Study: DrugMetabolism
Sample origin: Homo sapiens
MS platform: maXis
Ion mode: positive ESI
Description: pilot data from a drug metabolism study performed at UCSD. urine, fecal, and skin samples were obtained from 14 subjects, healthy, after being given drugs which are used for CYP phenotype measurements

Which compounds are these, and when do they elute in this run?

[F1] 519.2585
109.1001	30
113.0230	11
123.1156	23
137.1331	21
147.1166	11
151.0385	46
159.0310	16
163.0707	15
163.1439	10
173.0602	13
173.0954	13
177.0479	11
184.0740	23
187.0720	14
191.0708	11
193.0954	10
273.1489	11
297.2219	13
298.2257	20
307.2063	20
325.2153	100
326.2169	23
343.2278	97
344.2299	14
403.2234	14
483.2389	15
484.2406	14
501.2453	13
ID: Ion formula C28H39O9+; adduct and structure open. Confidence 0.97. Retention 4.3 min.
Assigned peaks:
109.1001 = C8H13+
113.0230 = C5H5O3+
123.1156 = C9H15+
137.1331 = C10H17+
147.1166 = C11H15+
151.0385 = C8H7O3+
173.0602 = C11H9O2+
173.0954 = C12H13O+
191.0708 = C11H11O3+
273.1489 = C17H21O3+
297.2219 = C21H29O+
307.2063 = C22H27O+
325.2153 = C22H29O2+
483.2389 = C28H35O7+ (loss of 2 H2O)
501.2453 = C28H37O8+ (loss of H2O)

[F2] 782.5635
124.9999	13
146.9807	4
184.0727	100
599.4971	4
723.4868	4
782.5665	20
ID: Ion formula C42H82NNaO8P+; adduct and structure open. Likely class: Glycerophospholipids. Another ion of the same compound would help confirm this. Confidence 0.95. Retention 7.4 min.
Assigned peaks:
146.9807 = C2H5NaO4P+
782.5665 = C42H82NNaO8P+ (precursor)

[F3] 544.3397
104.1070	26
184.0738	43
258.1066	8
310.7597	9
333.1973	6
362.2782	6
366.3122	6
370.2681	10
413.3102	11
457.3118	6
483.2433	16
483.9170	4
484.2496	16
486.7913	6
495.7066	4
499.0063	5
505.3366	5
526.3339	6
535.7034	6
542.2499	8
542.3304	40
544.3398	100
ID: lysophosphatidylcholine; LPC 20:4; C28H50NO7P; [M+H]+. The chain is known only by its carbons and double bonds. Retention 4.3 min.
Assigned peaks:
104.1070 = C5H14NO+
184.0738 = C5H15NO4P+
366.3122 = C19H45NO3P+
544.3398 = C28H51NO7P+ (precursor)

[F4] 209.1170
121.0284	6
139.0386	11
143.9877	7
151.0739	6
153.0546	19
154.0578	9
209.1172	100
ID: Ion C12H17O3+, likely [M+H]+ of C12H16O3; structure open. Confidence 0.95. Retention 3.9 min.
Assigned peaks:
121.0284 = C7H5O2+ (loss of C5H12O)
139.0386 = C7H7O3+ (loss of C5H10)
153.0546 = C8H9O3+ (loss of C4H8)
209.1172 = C12H17O3+ (precursor)
Candidates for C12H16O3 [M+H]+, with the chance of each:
Isoamyl salicylate, CC(C)CCOC(=O)c1ccccc1O (25%)
Amyl salicylate, CCCCCOC(=O)c1ccccc1O (6%)
pentyl 4-hydroxybenzoate, CCCCCOC(=O)c1ccc(O)cc1 (6%)
butyl 4-methoxybenzoate, CCCCOC(=O)c1ccc(OC)cc1 (5%)
3-methylbutyl 4-hydroxybenzoate, CC(C)CCOC(=O)c1ccc(O)cc1 (3%)
none of these (55%)

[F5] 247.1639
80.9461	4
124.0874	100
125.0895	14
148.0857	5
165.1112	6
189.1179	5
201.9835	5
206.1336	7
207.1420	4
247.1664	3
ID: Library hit: O=C(O)CCC(NC1CCCCC1)C(=O)O; C11H19NO4; [M+NH4]+. Alternative with the same formula: CC(=O)OCC(NC1CCCCC1)C(=O)O. Retention 6.5 min.
Assigned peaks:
165.1112 = C7H17O4+ (loss of C4H6N2)
247.1664 = C11H23N2O4+ (precursor)
